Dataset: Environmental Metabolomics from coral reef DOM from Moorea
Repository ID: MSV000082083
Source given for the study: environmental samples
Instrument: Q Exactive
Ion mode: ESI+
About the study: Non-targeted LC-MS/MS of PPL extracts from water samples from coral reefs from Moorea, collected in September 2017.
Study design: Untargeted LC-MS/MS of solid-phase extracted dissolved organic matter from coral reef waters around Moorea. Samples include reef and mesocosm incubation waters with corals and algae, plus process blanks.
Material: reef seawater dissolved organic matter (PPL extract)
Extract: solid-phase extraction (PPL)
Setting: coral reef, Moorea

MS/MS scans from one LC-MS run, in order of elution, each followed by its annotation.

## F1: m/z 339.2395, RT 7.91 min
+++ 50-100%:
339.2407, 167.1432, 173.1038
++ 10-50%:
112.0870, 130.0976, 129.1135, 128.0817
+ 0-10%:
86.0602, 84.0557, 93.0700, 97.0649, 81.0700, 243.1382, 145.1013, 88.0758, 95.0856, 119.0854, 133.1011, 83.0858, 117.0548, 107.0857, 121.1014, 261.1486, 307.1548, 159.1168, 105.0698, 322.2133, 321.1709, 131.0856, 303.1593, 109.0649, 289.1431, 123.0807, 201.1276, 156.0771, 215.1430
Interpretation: Formula C17H30N4O3 ([M+H]+), rings plus double bonds: 5. No structure assigned.

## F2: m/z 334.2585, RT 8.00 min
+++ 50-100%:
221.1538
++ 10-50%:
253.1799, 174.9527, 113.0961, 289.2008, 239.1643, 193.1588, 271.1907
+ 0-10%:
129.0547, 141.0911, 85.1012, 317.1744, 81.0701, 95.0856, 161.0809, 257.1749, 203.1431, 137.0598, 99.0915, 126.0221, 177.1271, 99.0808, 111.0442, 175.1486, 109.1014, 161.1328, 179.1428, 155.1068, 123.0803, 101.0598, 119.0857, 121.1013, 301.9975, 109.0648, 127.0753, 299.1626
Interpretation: Peaks explained: 253.1799 C15H25O3+, 221.1538 C14H21O2+, 113.0961 C7H13O+. C17H36NO5+; most likely C17H32O5 as [M+NH4]+. No structure assigned. (p = 0.91)

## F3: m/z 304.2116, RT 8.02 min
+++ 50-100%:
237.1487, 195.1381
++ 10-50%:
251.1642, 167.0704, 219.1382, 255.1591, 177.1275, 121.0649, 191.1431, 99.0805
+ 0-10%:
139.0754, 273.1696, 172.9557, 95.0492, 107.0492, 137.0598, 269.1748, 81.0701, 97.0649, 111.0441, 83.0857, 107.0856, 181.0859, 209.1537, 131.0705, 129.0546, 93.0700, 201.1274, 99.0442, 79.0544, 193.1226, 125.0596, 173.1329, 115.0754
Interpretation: Fragments: 251.1642 C15H23O3+, 237.1487 C14H21O3+, 195.1381 C12H19O2+, 167.0704 C9H11O3+. C15H30NO5+; most likely C15H26O5 as [M+NH4]+. No structure assigned. (p = 0.91)

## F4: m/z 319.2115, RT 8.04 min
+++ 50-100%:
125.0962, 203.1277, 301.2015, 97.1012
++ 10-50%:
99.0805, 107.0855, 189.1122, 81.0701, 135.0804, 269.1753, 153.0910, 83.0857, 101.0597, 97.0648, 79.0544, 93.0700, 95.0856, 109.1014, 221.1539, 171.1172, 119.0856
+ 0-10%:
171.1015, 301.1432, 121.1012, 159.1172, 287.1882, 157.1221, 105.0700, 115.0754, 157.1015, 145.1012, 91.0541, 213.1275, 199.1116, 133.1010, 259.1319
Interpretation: Peaks explained: 301.2015 C16H29O5+, 203.1277 C10H19O4+, 125.0962 C8H13O+. C16H31O6+; most likely C16H30O6 as [M+H]+. No structure assigned. Class: Fatty Acyls. (p = 0.99)

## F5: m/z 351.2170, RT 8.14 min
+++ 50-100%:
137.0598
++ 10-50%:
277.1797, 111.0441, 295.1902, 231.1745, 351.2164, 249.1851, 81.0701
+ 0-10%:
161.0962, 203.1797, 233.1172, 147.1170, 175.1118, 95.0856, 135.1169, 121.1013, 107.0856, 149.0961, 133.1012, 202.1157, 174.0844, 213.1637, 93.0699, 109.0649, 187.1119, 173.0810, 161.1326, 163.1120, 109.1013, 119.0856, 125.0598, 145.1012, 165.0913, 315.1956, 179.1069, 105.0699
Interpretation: Peaks explained: 295.1902 C17H27O4+, 277.1797 C17H25O3+, 137.0598 C8H9O2+, 111.0441 C6H7O2+. Ion formula C20H31O5+; adduct and structure open. (p = 0.99)

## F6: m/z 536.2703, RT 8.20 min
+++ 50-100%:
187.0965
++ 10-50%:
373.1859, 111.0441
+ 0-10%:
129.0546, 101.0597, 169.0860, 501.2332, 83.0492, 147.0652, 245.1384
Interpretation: Fragment formulas: 373.1859 C18H29O8+, 187.0965 C9H15O4+, 129.0546 C6H9O3+, 111.0441 C6H7O2+. C24H42NO12+; most likely C24H38O12 as [M+NH4]+. No structure assigned. Class: Carboxylic acids and derivatives. (p = 0.98)

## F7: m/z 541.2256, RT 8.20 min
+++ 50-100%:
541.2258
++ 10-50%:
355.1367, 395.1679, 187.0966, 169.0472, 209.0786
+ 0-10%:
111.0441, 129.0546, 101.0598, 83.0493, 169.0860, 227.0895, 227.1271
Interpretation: Peaks explained: 395.1679 C18H28NaO8+, 355.1367 C15H24NaO8+, 187.0966 C9H15O4+. C24H38NaO12+; most likely C24H38O12 as [M+Na]+. No structure assigned. Class: Carboxylic acids and derivatives. (p = 0.99)

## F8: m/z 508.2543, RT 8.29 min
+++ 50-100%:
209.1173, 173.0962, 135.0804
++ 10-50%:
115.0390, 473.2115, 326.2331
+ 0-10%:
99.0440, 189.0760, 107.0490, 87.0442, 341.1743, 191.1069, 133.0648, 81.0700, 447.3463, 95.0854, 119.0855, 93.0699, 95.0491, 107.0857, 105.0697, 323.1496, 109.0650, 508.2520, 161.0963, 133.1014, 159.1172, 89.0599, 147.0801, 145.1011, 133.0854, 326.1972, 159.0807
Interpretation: C26H38NO9+; most likely C26H34O9 as [M+NH4]+. No structure assigned. Class: Benzene and substituted derivatives. (p = 0.99)

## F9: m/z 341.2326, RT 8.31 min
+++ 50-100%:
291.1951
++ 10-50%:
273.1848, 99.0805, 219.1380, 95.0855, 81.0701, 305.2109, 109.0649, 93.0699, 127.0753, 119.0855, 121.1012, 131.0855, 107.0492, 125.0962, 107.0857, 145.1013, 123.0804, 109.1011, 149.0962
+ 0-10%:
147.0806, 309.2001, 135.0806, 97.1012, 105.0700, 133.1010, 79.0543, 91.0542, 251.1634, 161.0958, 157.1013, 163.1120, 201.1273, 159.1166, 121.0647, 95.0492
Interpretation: Main product ions: 291.1951 C18H27O3+, 273.1848 C18H25O2+, 99.0805 C6H11O+, 95.0855 C7H11+. C19H33O5+; most likely C19H32O5 as [M+H]+. No structure assigned. (p = 0.96)

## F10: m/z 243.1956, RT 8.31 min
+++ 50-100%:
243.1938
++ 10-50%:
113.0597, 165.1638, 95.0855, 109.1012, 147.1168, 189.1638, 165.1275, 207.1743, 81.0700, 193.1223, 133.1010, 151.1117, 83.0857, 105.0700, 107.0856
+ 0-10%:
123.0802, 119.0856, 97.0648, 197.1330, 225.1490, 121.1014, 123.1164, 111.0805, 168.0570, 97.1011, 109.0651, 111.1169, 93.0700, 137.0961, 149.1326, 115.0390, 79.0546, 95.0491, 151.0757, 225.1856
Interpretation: Unassigned.

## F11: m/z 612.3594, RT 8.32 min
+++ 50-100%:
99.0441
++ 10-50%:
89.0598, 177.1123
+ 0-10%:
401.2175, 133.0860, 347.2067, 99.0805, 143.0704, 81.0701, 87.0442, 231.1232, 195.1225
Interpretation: Assigned ions: 99.0441 C5H7O2+, 89.0598 C4H9O2+. C28H54NO13+; most likely C28H50O13 as [M+NH4]+. No structure assigned. Class: Carboxylic acids and derivatives. (p = 0.97)

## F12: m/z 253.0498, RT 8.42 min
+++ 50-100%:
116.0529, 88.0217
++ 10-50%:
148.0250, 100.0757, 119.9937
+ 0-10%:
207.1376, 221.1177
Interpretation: Fragments: 116.0529 C5H10NS+, 88.0217 C3H6NS+. C8H17N2OS3+; most likely C8H16N2OS3 as [M+H]+. No structure assigned. (p = 0.98).
Structure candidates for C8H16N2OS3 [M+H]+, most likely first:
- CCN(CC)C(=S)SSC(=O)N(C)C (in silico), p=0.07
- CCN(CC)C(=O)SSC(=S)N(C)C (in silico), p=0.06
- other, p=0.87

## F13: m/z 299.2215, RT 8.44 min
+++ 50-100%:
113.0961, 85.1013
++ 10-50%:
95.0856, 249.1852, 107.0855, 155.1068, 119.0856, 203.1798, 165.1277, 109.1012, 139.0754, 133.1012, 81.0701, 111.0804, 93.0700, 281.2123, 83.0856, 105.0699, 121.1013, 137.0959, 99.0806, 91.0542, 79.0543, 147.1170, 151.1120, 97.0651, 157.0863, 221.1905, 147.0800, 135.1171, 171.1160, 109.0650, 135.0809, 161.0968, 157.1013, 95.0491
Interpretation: Fragments: 249.1852 C16H25O2+, 155.1068 C9H15O2+, 113.0961 C7H13O+, 107.0855 C8H11+, 95.0856 C7H11+, 85.1013 C6H13+. C17H31O4+; most likely C17H30O4 as [M+H]+. No structure assigned. (p = 0.96)

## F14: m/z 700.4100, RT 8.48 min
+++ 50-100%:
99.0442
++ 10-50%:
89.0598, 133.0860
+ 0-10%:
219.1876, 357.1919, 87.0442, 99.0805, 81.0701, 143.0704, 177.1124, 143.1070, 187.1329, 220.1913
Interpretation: Assigned ions: 357.1919 C18H29O7+, 133.0860 C6H13O3+, 99.0442 C5H7O2+, 89.0598 C4H9O2+. C32H62NO15+; most likely C32H58O15 as [M+NH4]+. No structure assigned. Class: Carboxylic acids and derivatives. (p = 0.98)

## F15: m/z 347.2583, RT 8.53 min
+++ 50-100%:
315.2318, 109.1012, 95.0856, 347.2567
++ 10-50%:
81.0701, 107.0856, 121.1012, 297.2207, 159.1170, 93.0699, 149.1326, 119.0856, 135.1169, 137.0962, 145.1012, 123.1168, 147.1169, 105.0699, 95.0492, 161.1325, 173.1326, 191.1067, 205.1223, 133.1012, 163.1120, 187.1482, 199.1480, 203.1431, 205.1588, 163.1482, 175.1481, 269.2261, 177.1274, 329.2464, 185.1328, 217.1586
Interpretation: Main product ions: 315.2318 C21H31O2+, 109.1012 C8H13+. Ion formula C22H35O3+; adduct and structure open. (p = 1.00).
Structure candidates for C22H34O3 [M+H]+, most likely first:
- Volemolide, COC12CCC3(C)C(CCC3C(C)C=CC(C)C(C)C)C1=CC(=O)O2, p=0.39
- Demethylincisterol A5, CC(=CC(C)C1CCC2C3=CC(=O)OC3(O)CCC21C)C(C)C(C)C, p=0.04
- CC(C)C(C)C=CC(C)C1CCCC2C3=CC(=O)OC3(O)CCC21C, p=0.04
- other, p=0.53

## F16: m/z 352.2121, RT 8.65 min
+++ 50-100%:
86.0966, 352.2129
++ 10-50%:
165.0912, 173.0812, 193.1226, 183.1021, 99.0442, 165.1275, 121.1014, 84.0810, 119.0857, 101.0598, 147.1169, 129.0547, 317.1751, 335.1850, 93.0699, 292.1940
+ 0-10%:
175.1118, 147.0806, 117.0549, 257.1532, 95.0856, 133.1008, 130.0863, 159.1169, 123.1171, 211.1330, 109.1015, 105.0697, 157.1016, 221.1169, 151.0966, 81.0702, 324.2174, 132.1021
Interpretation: Assigned ions: 193.1226 C12H17O2+, 183.1021 C10H15O3+, 173.0812 C8H13O4+, 165.1275 C11H17O+, 165.0912 C10H13O2+, 99.0442 C5H7O2+. Ion formula C19H30NO5+; adduct and structure open. (p = 1.00)

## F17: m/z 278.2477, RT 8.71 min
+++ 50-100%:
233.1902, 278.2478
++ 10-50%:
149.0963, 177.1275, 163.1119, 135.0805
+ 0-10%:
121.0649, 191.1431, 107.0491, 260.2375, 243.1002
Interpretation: Main product ions: 233.1902 C16H25O+, 177.1275 C12H17O+, 163.1119 C11H15O+, 149.0963 C10H13O+. Ion formula C18H32NO+; adduct and structure open. (p = 0.99)

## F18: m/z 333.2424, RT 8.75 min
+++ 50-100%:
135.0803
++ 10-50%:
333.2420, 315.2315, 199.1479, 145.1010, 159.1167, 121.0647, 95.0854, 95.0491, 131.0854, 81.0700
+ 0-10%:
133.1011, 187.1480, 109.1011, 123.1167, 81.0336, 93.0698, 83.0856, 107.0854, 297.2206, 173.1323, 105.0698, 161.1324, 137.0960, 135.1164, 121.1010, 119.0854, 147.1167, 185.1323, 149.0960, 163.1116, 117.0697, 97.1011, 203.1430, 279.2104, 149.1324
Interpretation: Fragment formulas: 315.2315 C21H31O2+, 199.1479 C15H19+, 159.1167 C12H15+, 145.1010 C11H13+, 135.0803 C9H11O+, 121.0647 C8H9O+. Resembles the [M+H]+ spectrum of 5-(1,2,4a,5-tetramethyl-7-oxo-3,4,8,8a-tetrahydro-2H-naphthalen-1-yl)-3-methylpentanoic acid (CC1=CC(=O)CC2C1(C)CCC(C)C2(C)CCC(C)CC(=O)O, m/z 321.2424); the precursor differs by +C. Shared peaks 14, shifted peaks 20. So [M+H]+ of C21H32O3. Treat the relationship as a lead only.
